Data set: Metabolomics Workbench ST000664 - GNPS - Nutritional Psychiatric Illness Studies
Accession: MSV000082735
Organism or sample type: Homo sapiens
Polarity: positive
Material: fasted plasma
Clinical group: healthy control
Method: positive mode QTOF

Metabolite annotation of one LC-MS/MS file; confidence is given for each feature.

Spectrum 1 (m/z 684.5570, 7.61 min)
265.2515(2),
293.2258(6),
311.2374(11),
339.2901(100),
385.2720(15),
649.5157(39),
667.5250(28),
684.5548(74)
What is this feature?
DG 18:1_22:6, C43H70O5, [M+NH4]+; diacylglycerol by its class-specific fragments. Double-bond positions are not determined.
Assigned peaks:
- 684.5548 C43H74NO5+ precursor
- 339.2901 C21H39O3+
- 311.2374 C22H31O+
- 293.2258 C22H29+

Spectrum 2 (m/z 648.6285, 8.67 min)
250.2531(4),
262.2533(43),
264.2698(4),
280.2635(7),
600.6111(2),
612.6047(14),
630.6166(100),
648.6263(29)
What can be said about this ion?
C42H82NO3+; most likely C42H81NO3 as [M+H]+. No structure assigned.
Assigned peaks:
- 648.6263 C42H82NO3+ precursor
- 630.6166 C42H80NO2+ (loss of H2O)
- 280.2635 C18H34NO+
- 262.2533 C18H32N+

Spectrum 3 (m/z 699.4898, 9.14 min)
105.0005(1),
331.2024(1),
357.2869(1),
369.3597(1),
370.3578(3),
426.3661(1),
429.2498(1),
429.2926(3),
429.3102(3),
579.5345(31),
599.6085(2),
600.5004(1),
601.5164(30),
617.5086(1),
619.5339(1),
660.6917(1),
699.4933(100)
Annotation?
C37H73NaO8P+; most likely C37H73O8P as [M+Na]+. No structure assigned. Class: Glycerophospholipids.
Assigned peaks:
- 699.4933 C37H73NaO8P+ precursor
- 601.5164 C37H70NaO4+ (loss of H3PO4)
- 579.5345 C35H72NaO4+ (loss of C2HO4P)
- 429.3102 C22H47NaO4P+

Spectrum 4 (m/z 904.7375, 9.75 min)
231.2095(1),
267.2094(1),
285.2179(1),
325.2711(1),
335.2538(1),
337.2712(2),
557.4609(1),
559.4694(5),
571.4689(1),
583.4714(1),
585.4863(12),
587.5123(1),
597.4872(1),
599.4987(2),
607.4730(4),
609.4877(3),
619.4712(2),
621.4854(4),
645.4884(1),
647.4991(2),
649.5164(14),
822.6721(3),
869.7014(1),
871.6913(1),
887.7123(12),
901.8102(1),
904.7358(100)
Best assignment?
Lipid: TG 55:9 (C58H94O6, [M+NH4]+).
Assigned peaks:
- 904.7358 C58H98NO6+ precursor
- 887.7123 C58H95O6+ (loss of NH3)
- 869.7014 C58H93O5+ (loss of H2O + NH3)
- 822.6721 C53H90O6+•
- 645.4884 C43H65O4+
- 621.4854 C41H65O4+
- 619.4712 C41H63O4+
- 609.4877 C40H65O4+
- 607.4730 C40H63O4+
- 597.4872 C39H65O4+
- 585.4863 C38H65O4+
- 583.4714 C38H63O4+

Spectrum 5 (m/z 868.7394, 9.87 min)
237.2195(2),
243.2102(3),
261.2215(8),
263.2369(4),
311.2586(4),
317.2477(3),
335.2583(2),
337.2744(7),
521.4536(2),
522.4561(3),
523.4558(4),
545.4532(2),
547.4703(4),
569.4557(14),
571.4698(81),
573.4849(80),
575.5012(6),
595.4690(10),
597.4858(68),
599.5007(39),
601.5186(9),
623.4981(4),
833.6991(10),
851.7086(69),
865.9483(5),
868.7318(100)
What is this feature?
Lipid: TG 52:6 (C55H94O6, [M+NH4]+).
Assigned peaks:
- 868.7318 C55H98NO6+ precursor
- 833.6991 C55H93O5+ (loss of H2O + NH3)
- 601.5186 C39H69O4+
- 597.4858 C39H65O4+
- 575.5012 C37H67O4+
- 571.4698 C37H63O4+
- 569.4557 C37H61O4+
- 547.4703 C35H63O4+
- 337.2744 C21H37O3+
- 311.2586 C19H35O3+
- 263.2369 C18H31O+
- 261.2215 C18H29O+
- 243.2102 C18H27+

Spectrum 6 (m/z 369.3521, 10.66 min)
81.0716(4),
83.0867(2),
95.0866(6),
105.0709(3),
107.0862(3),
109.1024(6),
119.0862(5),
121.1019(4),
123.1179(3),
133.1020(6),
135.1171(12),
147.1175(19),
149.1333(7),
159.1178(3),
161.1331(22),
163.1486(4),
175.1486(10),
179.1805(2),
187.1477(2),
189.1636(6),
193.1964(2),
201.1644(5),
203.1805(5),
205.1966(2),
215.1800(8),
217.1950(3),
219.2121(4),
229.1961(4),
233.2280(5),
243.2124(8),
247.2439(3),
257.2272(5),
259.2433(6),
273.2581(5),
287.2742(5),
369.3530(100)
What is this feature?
Composition C27H45+; not identified further. Class: Steroids and steroid derivatives.
Assigned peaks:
- 369.3530 C27H45+ precursor
- 287.2742 C21H35+ (loss of C6H10)
- 273.2581 C20H33+ (loss of C7H12)
- 259.2433 C19H31+ (loss of C8H14)
- 257.2272 C19H29+ (loss of C8H16)
- 247.2439 C18H31+ (loss of C9H14)
- 243.2124 C18H27+ (loss of C9H18)
- 233.2280 C17H29+ (loss of C10H16)
- 229.1961 C17H25+ (loss of C10H20)
- 219.2121 C16H27+ (loss of C11H18)
- 217.1950 C16H25+ (loss of C11H20)
- 215.1800 C16H23+ (loss of C11H22)
- 205.1966 C15H25+ (loss of C12H20)
- 203.1805 C15H23+ (loss of C12H22)
- 201.1644 C15H21+ (loss of C12H24)
- 193.1964 C14H25+ (loss of C13H20)
- 189.1636 C14H21+ (loss of C13H24)
- 187.1477 C14H19+ (loss of C13H26)
- 179.1805 C13H23+ (loss of C14H22)
- 175.1486 C13H19+ (loss of C14H26)
- 163.1486 C12H19+
- 161.1331 C12H17+
- 159.1178 C12H15+
- 149.1333 C11H17+
- 147.1175 C11H15+
- 135.1171 C10H15+
- 133.1020 C10H13+
- 123.1179 C9H15+
- 121.1019 C9H13+
- 119.0862 C9H11+
- 107.0862 C8H11+
- 105.0709 C8H9+
- 95.0866 C7H11+
- 83.0867 C6H11+

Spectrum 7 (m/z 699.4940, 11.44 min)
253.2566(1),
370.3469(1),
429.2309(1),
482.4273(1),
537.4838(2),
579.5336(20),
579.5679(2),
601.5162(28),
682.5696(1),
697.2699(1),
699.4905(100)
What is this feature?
C37H73NaO8P+; most likely C37H73O8P as [M+Na]+. No structure assigned.
Assigned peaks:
- 699.4905 C37H73NaO8P+ precursor
- 601.5162 C37H70NaO4+ (loss of H3PO4)
- 579.5336 C35H72NaO4+ (loss of C2HO4P)
- 537.4838 C32H66NaO4+ (loss of C5H7O4P)

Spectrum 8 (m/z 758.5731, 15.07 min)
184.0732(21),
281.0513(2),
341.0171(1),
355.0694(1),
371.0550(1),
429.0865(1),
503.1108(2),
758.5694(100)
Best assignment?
Lipid: PC 34:2 (C42H80NO8P, [M+H]+).
Assigned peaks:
- 758.5694 C42H81NO8P+ precursor
- 184.0732 C5H15NO4P+
